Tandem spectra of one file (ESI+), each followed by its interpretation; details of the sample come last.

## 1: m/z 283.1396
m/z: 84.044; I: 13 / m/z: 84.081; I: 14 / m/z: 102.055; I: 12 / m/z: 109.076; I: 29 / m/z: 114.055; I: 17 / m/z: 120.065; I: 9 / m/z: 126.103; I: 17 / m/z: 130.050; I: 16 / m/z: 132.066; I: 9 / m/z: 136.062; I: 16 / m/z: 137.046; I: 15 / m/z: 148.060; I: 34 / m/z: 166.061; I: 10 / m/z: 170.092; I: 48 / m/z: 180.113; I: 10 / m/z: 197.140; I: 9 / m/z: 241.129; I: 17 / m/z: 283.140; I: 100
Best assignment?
C12H19N4O4+; most likely C12H18N4O4 as [M+H]+. No structure assigned. Elutes at 0.3 min.
Peak assignments: 283.140 = C12H19N4O4+ precursor | 241.129 = C10H17N4O3+ (loss of C2H2O) | 197.140 = C9H17N4O+ (loss of C3H2O3) | 180.113 = C9H14N3O+ (loss of C3H5NO3) | 170.092 = C7H12N3O2+ (loss of C5H7NO2) | 166.061 = C7H8N3O2+ (loss of C5H11NO2) | 148.060 = C5H10NO4+ (loss of C7H9N3) | 137.046 = C5H5N4O+ (loss of C7H14O3) | 132.066 = C5H10NO3+ (loss of C7H9N3O) | 130.050 = C5H8NO3+ (loss of C7H11N3O) | 126.103 = C6H12N3+ (loss of C6H7NO4) | 120.065 = C4H10NO3+ (loss of C8H9N3O) | 114.055 = C5H8NO2+ (loss of C7H11N3O2) | 109.076 = C6H9N2+ (loss of C6H10N2O4) | 102.055 = C4H8NO2+ (loss of C8H11N3O2) | 84.081 = C5H10N+ (loss of C7H9N3O4) | 84.044 = C4H6NO+ (loss of C8H13N3O3)
Ranked candidates for C12H18N4O4 [M+H]+: CC(=O)NCCC(=O)NC(Cc1cncn1C)C(=O)O (in silico), p=0.22 | not listed, p=0.78

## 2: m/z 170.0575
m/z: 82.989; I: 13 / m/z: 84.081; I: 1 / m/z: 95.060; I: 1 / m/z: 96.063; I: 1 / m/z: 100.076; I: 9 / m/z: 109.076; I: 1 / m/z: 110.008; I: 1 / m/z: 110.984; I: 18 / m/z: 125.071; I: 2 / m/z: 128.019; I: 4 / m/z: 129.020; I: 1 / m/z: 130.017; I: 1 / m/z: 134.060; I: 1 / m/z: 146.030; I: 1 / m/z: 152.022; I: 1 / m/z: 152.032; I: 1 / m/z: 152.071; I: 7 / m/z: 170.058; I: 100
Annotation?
No confident match or formula. Elutes at 0.3 min.

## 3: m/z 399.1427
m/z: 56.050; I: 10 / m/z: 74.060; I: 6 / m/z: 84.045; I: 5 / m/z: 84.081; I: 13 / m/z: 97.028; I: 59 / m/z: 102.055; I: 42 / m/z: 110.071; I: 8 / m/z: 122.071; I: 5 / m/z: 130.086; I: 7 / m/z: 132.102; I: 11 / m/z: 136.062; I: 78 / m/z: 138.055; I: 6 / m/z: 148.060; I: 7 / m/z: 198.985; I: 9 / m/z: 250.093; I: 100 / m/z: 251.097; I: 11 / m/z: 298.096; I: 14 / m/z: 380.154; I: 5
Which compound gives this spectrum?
Tentative: S-adenosyl-L-methionine (C15H23N6O5S, [M]+), C[S+](CCC(N)C(=O)O)CC1OC(n2cnc3c(N)ncnc32)C(O)C1O, or a close isomer. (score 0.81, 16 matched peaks). Elutes at 0.3 min.
Peak assignments: 298.096 = C11H16N5O3S+ (loss of C4H7NO2) | 250.093 = C10H12N5O3+ (loss of C5H11NO2S) | 148.060 = C5H10NO4+ | 102.055 = C4H8NO2+ | 97.028 = C5H5O2+ | 84.045 = C4H6NO+ | 74.060 = C3H8NO+ | 56.050 = C3H6N+

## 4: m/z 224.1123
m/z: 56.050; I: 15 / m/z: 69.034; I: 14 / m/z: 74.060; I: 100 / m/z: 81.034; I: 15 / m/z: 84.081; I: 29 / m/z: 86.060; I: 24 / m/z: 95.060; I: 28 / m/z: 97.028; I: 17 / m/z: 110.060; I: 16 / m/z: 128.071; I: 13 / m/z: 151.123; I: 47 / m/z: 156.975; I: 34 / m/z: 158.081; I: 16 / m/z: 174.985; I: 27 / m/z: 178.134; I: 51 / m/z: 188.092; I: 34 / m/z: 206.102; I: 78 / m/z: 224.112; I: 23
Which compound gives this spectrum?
Composition C8H18NO6+; not identified further. Elutes at 0.3 min.
Peak assignments: 224.112 = C8H18NO6+ precursor | 206.102 = C8H16NO5+ (loss of H2O) | 188.092 = C8H14NO4+ (loss of 2 H2O) | 158.081 = C7H12NO3+ (loss of CH6O3) | 128.071 = C6H10NO2+ (loss of C2H8O4) | 110.060 = C6H8NO+ (loss of C2H10O5) | 97.028 = C5H5O2+ (loss of C3H13NO4) | 86.060 = C4H8NO+ (loss of C4H10O5) | 84.081 = C5H10N+ (loss of C3H8O6) | 81.034 = C5H5O+ (loss of C3H13NO5) | 74.060 = C3H8NO+ (loss of C5H10O5) | 69.034 = C4H5O+ (loss of C4H13NO5) | 56.050 = C3H6N+ (loss of C5H12O6)
Ranked candidates for C8H17NO6 [M+H]+: N-(1,3,4,5,6-pentahydroxyhexan-2-yl)acetamide, CC(=O)NC(CO)C(O)C(O)C(O)CO, p=0.19 | 2-(2-aminoethyl)-6-(hydroxymethyl)oxane-2,3,4,5-tetrol, NCCC1(O)OC(CO)C(O)C(O)C1O, p=0.03 | not listed, p=0.78

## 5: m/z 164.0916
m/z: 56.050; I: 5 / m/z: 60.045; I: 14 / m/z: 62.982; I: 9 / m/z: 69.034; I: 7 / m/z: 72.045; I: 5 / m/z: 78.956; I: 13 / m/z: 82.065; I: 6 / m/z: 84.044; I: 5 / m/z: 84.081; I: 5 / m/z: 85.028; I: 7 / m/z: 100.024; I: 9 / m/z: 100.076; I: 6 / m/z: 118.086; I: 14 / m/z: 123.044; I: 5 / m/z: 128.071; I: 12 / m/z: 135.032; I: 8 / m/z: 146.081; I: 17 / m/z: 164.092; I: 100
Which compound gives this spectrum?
C6H14NO4+; most likely C6H13NO4 as [M+H]+. No structure assigned. Elutes at 0.3 min.
Peak assignments: 164.092 = C6H14NO4+ precursor | 146.081 = C6H12NO3+ (loss of H2O) | 128.071 = C6H10NO2+ (loss of 2 H2O) | 118.086 = C5H12NO2+ (loss of CH2O2) | 100.076 = C5H10NO+ (loss of CH2O2 + H2O) | 85.028 = C4H5O2+ (loss of C2H9NO2) | 84.081 = C5H10N+ (loss of CH4O4) | 84.044 = C4H6NO+ (loss of C2H8O3) | 82.065 = C5H8N+ (loss of CH6O4) | 72.045 = C3H6NO+ (loss of C3H8O3) | 69.034 = C4H5O+ (loss of C2H9NO3) | 60.045 = C2H6NO+ (loss of C4H8O3) | 56.050 = C3H6N+ (loss of C3H8O4)

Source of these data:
Organism or sample type: Mus musculus
Instrument: Q Exactive
Study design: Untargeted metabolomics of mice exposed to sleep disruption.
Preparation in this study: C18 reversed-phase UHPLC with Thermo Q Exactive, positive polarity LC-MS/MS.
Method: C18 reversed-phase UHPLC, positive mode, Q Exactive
Strain: C57BL/6N
Treatment: sleep disruption (group not specified)
Study: ONR MouseStudy
